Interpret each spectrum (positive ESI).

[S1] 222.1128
58.0657/51 <C3H8N+>, 59.0735/8, 91.0543/11 <C7H7+>, 93.0700/8 <C7H9+>, 113.9640/9, 119.0495/53 <C8H7O+>, 135.0443/15 <C8H7O2+>, 141.9593/10, 155.9751/12, 156.9829/5, 159.9693/9, 163.0389/13 <C9H7O3+>, 165.0550/14 <C9H9O3+>, 177.9570/10, 178.1230/55 <C11H16NO+>, 179.1264/10, 200.9729/14, 222.1128/100 <C12H16NO3+ precursor>
-> The ion is C12H16NO3+. Estimated probability 1.00. RT = 0.3 min

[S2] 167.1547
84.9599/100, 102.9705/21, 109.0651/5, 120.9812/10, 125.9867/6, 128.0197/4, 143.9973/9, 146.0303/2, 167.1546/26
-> Unassigned. RT = 0.5 min

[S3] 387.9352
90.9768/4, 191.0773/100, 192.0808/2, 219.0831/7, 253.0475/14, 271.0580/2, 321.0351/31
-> Not annotated. RT = 0.6 min

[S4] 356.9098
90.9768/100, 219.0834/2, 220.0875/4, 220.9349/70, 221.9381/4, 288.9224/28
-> Not annotated. RT = 0.6 min

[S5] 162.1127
60.0813/18 <C3H10N+>, 61.0847/1, 85.0286/6 <C4H5O2+>, 98.0602/1, 102.0916/5 <C5H12NO+>, 103.0392/23 <C4H7O3+>, 104.0426/1, 120.0037/1, 162.1127/100 <C7H16NO3+ precursor>
-> The ion is C7H16NO3+. Estimated probability 1.00. RT = 0.7 min

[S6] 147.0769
60.0813/2, 84.0446/100 <C4H6NO+>, 84.0810/17, 85.0479/4, 87.0442/4, 101.0712/6 <C4H9N2O+>, 102.0552/9 <C4H8NO2+>, 130.0504/83 <C5H8NO3+>, 130.0867/7, 131.0536/5, 147.0768/5 <C5H11N2O3+ precursor>
-> C5H10N2O3, seen as [M+H]+. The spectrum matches Glutamine, NC(=O)CCC(N)C(=O)O (MSI level 2). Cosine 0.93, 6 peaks. RT = 0.7 min

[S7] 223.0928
58.0657/10 <C3H8N+>, 60.0449/15 <C2H6NO+>, 61.0401/100, 79.0545/4 <C6H7+>, 85.0286/14 <C4H5O2+>, 93.0701/12, 97.0286/16 <C5H5O2+>, 103.0504/4 <C3H7N2O2+>, 104.9926/4, 119.0495/7, 121.0652/9, 126.0554/4 <C6H8NO2+>, 144.0660/18 <C6H10NO3+>, 152.0346/5 <C7H6NO3+>, 162.0762/5 <C6H12NO4+>, 164.9304/26, 165.0550/21, 178.1232/5
-> C7H15N2O6+; most likely C7H14N2O6 as [M+H]+. No structure assigned. Class: Organooxygen compounds. Estimated probability 0.95. RT = 0.7 min.
Ranked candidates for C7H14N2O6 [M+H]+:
  NC(=O)NC1OC(CO)C(O)C(O)C1O 0.49
  something else 0.51

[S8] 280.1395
72.0811/21 <C4H10N+>, 84.0810/6 <C5H10N+>, 97.0286/6 <C5H5O2+>, 102.0915/4 <C5H12NO+>, 118.0865/23 <C5H12NO2+>, 127.0394/7, 130.0867/14 <C6H12NO2+>, 143.0581/4, 196.0976/5 <C10H14NO3+>, 198.1131/11 <C10H16NO3+>, 216.1234/50 <C10H18NO4+>, 217.1268/6, 234.1339/12 <C10H20NO5+>, 244.1183/47 <C11H18NO5+>, 245.1218/6, 262.1289/100 <C11H20NO6+>, 263.1324/14, 280.1395/4 <C11H22NO7+ precursor>
-> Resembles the [M+H]+ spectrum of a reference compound (CC(C)(C)C(N)C(=O)OCC(=O)C(O)C(O)C(O)CO, m/z 294.1547); the precursor differs by -CH2. Ion C11H22NO7+, neutral C11H21NO7. The link is tentative. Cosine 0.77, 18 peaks. RT = 0.7 min

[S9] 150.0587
56.0500/89 <C3H6N+>, 57.0534/3, 61.0111/30 <C2H5S+>, 74.0240/4 <C2H4NO2+>, 74.0604/8 <C3H8NO+>, 84.0446/2 <C4H6NO+>, 85.0286/2 <C4H5O2+>, 86.0602/11, 87.0265/9 <C4H7S+>, 102.0552/29 <C4H8NO2+>, 104.0530/100 <C4H10NS+>, 105.0563/5, 128.0196/2, 133.0322/73 <C5H9O2S+>, 134.0355/5, 150.0586/14 <C5H12NO2S+ precursor>
-> C5H11NO2S, seen as [M+H]+. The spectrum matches Methionine, C(CSC)C(N)C(=O)O (MSI level 2). Class: Organic acids and derivatives / Carboxylic acids and derivatives. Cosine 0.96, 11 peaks. RT = 0.7 min

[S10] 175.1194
60.0562/64, 70.0655/100 <C4H8N+>, 71.0689/3, 72.0812/3 <C4H10N+>, 112.0760/11, 112.0872/7 <C5H10N3+>, 113.0712/27 <C5H9N2O+>, 114.0553/6, 115.0869/11 <C5H11N2O+>, 116.0709/60 <C5H10NO2+>, 130.0980/22 <C5H12N3O+>, 135.0037/4, 151.9373/7, 153.0142/5, 157.1088/4 <C6H13N4O+>, 158.0927/22 <C6H12N3O2+>, 159.0767/44, 175.1194/80 <C6H15N4O2+ precursor>
-> [M+H]+ of C6H14N4O2. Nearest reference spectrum Arginine, N=C(N)NCCCC(N)C(=O)O; the fit is partial, so an isomer is as likely. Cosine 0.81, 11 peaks. RT = 0.8 min

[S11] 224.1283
58.0657/13 <C3H8N+>, 60.0813/8 <C3H10N+>, 61.0402/5, 74.0968/5 <C4H12N+>, 79.0545/12 <C6H7+>, 91.0544/3 <C7H7+>, 93.0701/29 <C7H9+>, 112.0508/15, 119.0496/3 <C8H7O+>, 121.0651/21 <C8H9O+>, 122.0685/3, 153.0143/3, 155.9751/3, 165.0550/46 <C9H9O3+>, 166.0584/5, 179.0299/3, 200.9730/3, 224.1285/100 <C12H18NO3+ precursor>
-> The ion is C12H18NO3+. Estimated probability 1.00. RT = 0.8 min

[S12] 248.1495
59.0496/4 <C3H7O+>, 60.0813/11 <C3H10N+>, 80.9481/4, 85.0286/100 <C4H5O2+>, 86.0320/5, 86.0966/5 <C5H12N+>, 87.0442/5 <C4H7O2+>, 103.0392/22 <C4H7O3+>, 134.0330/24, 136.0088/2, 189.0764/11 <C8H13O5+>, 190.0792/2, 212.9749/4, 224.9280/2, 230.1389/8 <C11H20NO4+>, 248.1496/76 <C11H22NO5+ precursor>
-> [M+H]+ of CAR 4:0;O, C11H21NO5 (rule-based lipid annotation). RT = 0.9 min

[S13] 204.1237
60.0813/17 <C3H10N+ protonated trimethylamine>, 85.0286/100 <C4H5O2+ acylcarnitine marker>, 86.0320/4, 144.1024/3 <C7H14NO2+>, 145.0500/15 <C6H9O4+ from *CC(CC(=O)O)OC(C)=O>, 204.1237/42 <C9H18NO4+ precursor>
-> Putatively Acetylcarnitine (C9H18NO4, [M]+): CC(=O)OC(CC(=O)O)C[N+](C)(C)C In shorthand, CAR 2:0. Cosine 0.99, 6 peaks. RT = 0.9 min

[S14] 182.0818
72.9375/5, 90.9478/3, 91.0544/6 <C7H7+ benzyl/tropylium>, 95.0493/2, 113.9640/44, 119.0495/22 <C8H7O+>, 123.0444/35 <C7H7O2+>, 124.0479/3, 131.9747/16, 136.0763/100 <C8H10NO+ tyrosine immonium>, 137.0795/10, 141.9590/9, 147.0445/19 <C9H7O2+>, 154.9906/4, 159.9694/9, 165.0550/44 <C9H9O3+>, 166.0583/5, 182.0817/5 <C9H12NO3+ precursor>
-> C9H11NO3, seen as [M+H]+; assigned to Tyrosine, NC(Cc1ccc(O)cc1)C(=O)O. Class: Carboxylic acids and derivatives. Estimated probability 0.94. RT = 0.9 min.
Ranked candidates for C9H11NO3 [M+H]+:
  Tyrosine, NC(Cc1ccc(O)cc1)C(=O)O 0.94
  something else 0.06

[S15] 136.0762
91.0544/100 <C7H7+>, 92.0577/8, 107.0494/2, 109.0650/2, 118.0654/4 <C8H8N+>, 119.0495/67 <C8H7O+>, 120.0528/5, 136.0762/89 <C8H10NO+ precursor>
-> The ion is C8H10NO+. Possibly formed in the source. Estimated probability 1.00. RT = 0.9 min

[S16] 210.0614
90.0552/2, 114.0665/2, 129.0186/100 <C5H5O4+>, 130.0220/6, 139.0031/20, 147.0292/51 <C5H7O5+>, 148.0326/2, 151.0393/3, 157.0134/45 <C6H5O5+>, 158.0169/4, 175.0242/11 <C6H7O6+>, 193.0351/3 <C6H9O7+>
-> Putatively Citric acid (C6H8O7, [M+NH4]+): O=C(O)CC(O)(CC(=O)O)C(=O)O. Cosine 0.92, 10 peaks. RT = 1.0 min

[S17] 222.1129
58.0657/49 <C3H8N+>, 59.0734/6, 61.0401/10, 91.0544/13 <C7H7+>, 93.0700/8 <C7H9+>, 113.9641/6, 119.0495/45 <C8H7O+>, 120.0530/4, 135.0445/12 <C8H7O2+>, 155.9750/11, 159.9693/4, 163.0395/12 <C9H7O3+>, 165.0550/17 <C9H9O3+>, 177.9569/6, 178.1231/51 <C11H16NO+>, 179.1266/5, 200.9726/10, 222.1129/100 <C12H16NO3+ precursor>
-> The ion is C12H16NO3+. Estimated probability 1.00. RT = 1.0 min

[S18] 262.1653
59.0496/3, 60.0813/10 <C3H10N+>, 85.0286/100 <C4H5O2+>, 86.0319/4, 144.1023/3, 145.0500/26 <C6H9O4+>, 185.0812/4, 204.1235/2, 262.1653/86 <C12H24NO5+ precursor>
-> acylcarnitine; CAR 5:0;O; C12H23NO5; [M+H]+. RT = 1.1 min

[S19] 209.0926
74.0240/15 <C2H4NO2+>, 94.0653/100 <C6H8N+ from *c1ccccc1N>, 95.0686/8, 99.0079/9 <C4H3O3+>, 118.0654/11 <C8H8N+>, 120.0447/21 <C7H6NO+ from *C(=O)c1ccccc1N>, 136.0762/45 <C8H10NO+ from *CC(=O)c1ccccc1N>, 137.0795/5, 146.0604/63 <C9H8NO+>, 147.0639/6, 150.0553/30 <C8H8NO2+>, 163.0865/6 <C9H11N2O+>, 164.0707/9 <C9H10NO2+>, 174.0554/38 <C10H8NO2+>, 175.0587/4, 192.0660/62 <C10H10NO3+>, 193.0696/7, 209.0926/4 <C10H13N2O3+ precursor>
-> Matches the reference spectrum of Kynurenine. Formula C10H12N2O3, ion [M+H]+, structure Nc1ccccc1C(=O)CC(N)C(=O)O. Belongs to Organooxygen compounds. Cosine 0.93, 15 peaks. RT = 1.5 min

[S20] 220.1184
58.0657/9, 72.0448/9 <C3H6NO+>, 85.0650/6 <C5H9O+>, 90.0551/100 <C3H8NO2+>, 90.9768/18, 95.0492/3 <C6H7O+>, 98.0238/5 <C4H4NO2+>, 103.0755/7 <C5H11O2+ from *C(O)C(C)(C)CO>, 116.0345/15 <C4H6NO3+ from *C(=O)NCCC(=O)O>, 119.0496/10, 124.0760/12 <C7H10NO+>, 142.0867/6 <C7H12NO2+>, 175.0870/5, 178.1230/11, 184.0974/21 <C9H14NO3+>, 202.1080/33 <C9H16NO4+>, 203.1114/4, 220.1183/34 <C9H18NO5+ precursor>
-> pantothenic acid, C9H17NO5, [M+H]+, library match (level 2). SMILES CC(C)(CO)C(O)C(=O)NCCC(=O)O. RT = 1.8 min

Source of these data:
Sample origin: Rattus norvegicus
Acquired on: Q Exactive
Sample: time: baseline; sex: female
Title: Nicotine Feeding Response Metabolomics
